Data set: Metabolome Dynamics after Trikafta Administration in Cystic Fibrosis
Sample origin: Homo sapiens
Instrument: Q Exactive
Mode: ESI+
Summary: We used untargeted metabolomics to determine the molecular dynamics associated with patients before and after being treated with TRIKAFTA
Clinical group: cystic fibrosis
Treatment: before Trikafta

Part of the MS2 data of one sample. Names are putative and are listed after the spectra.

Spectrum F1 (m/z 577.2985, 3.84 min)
s >50%: [70.0651 [C4H8N+]]
m 15-50%: [84.0443 [C4H6NO+], 86.0963 [C5H12N+], 136.0757 [C8H10NO+], 577.2974 [precursor]]
w <15%: [101.0709 [C4H9N2O+], 115.0866 [C5H11N2O+], 132.1019 [C6H14NO2+], 226.1183 [C10H16N3O3+], 233.1282 [C13H17N2O2+], 261.1229 [C14H17N2O3+], 299.1709, 414.2342 [C18H32N5O6+]]
Spectrum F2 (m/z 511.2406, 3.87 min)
s >50%: [136.0758 [C8H10NO+]]
m 15-50%: [295.1651 [C15H23N2O4+]]
w <15%: [70.0652 [C4H8N+], 74.0600 [C3H8NO+], 86.0964 [C5H12N+], 110.0713 [C5H8N3+], 119.0492 [C8H7O+], 129.0659 [C5H9N2O2+], 171.0765 [C7H11N2O3+], 189.0870 [C7H13N2O4+], 217.0818 [C8H13N2O5+], 380.1448 [C17H22N3O7+]]
Spectrum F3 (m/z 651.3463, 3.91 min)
s >50%: [70.0652 [C4H8N+], 86.0964 [C5H12N+], 651.3452 [precursor]]
m 15-50%: [288.2029 [C12H26N5O3+], 435.2711]
w <15%: [74.0600 [C3H8NO+], 112.0870 [C5H10N3+], 115.0866 [C5H11N2O+], 120.0808 [C8H10N+], 171.0764 [C7H11N2O3+], 175.1190 [C6H15N4O2+], 217.0820, 253.1658, 305.1607]
Spectrum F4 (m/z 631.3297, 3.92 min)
s >50%: [84.0444 [C4H6NO+], 86.0964 [C5H12N+]]
m 15-50%: [70.0652 [C4H8N+], 101.0709 [C4H9N2O+], 102.0549 [C4H8NO2+], 129.0659 [C5H9N2O2+], 132.1019 [C6H14NO2+], 136.0757 [C8H10NO+], 197.1284 [C10H17N2O2+], 215.1388 [C10H19N2O3+], 243.1339, 371.1920]
w <15%: [242.1498 [C11H20N3O3+], 258.1082 [C10H16N3O5+]]
Spectrum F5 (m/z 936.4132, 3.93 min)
s >50%: [84.0807 [C5H10N+], 129.1022 [C6H13N2O+], 159.0917 [C10H11N2+], 936.4120 [precursor]]
m 15-50%: [56.0497 [C3H6N+], 104.0528 [C4H10NS+], 130.0652 [C9H8N+], 132.0808 [C9H10N+], 170.0600]
w <15%: [260.1969 [C12H26N3O3+], 382.1019, 400.1139, 417.1411, 677.2240]

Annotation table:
F1 (577.2985): C27H41N6O8+; most likely C27H40N6O8 as [M+H]+. No structure assigned. Class: Polypeptides. (p = 1.00).
Candidates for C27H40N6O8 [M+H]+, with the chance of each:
- CC(C)CC(NC(=O)CNC(=O)C(CCC(N)=O)NC(=O)C1CCCN1C(=O)C(N)Cc1ccc(O)cc1)C(=O)O (in silico) (13%)
- CCC(C)C(NC(=O)CNC(=O)C(CCC(N)=O)NC(=O)C1CCCN1C(=O)C(N)Cc1ccc(O)cc1)C(=O)O (in silico) (4%)
- other (83%)
F2 (511.2406): C23H35N4O9+; most likely C23H34N4O9 as [M+H]+. No structure assigned. Class: Polypeptides.
Candidates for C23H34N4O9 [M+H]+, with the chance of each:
- CC(C)CC(NC(=O)C(Cc1ccc(O)cc1)NC(=O)C(CC(=O)O)NC(=O)C(N)C(C)O)C(=O)O (in silico) (6%)
- CCC(C)C(NC(=O)C(Cc1ccc(O)cc1)NC(=O)C(CC(=O)O)NC(=O)C(N)C(C)O)C(=O)O (in silico) (6%)
- other (88%)
F3 (651.3463): C29H47N8O9+; most likely C29H46N8O9 as [M+H]+. No structure assigned. Class: Carboxylic acids and derivatives. (p = 0.99).
Candidates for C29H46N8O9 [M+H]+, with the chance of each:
- CC(C)CC(NC(=O)C(CC(=O)O)NC(=O)C(N)C(C)O)C(=O)NC(CCCNC(=N)N)C(=O)NC(Cc1ccccc1)C(=O)O (in silico) (12%)
- other (88%)
F4 (631.3297): C27H47N6O11+; most likely C27H46N6O11 as [M+H]+. No structure assigned.
F5 (936.4132): C41H62N9O14S+; most likely C41H61N9O14S as [M+H]+. No structure assigned.
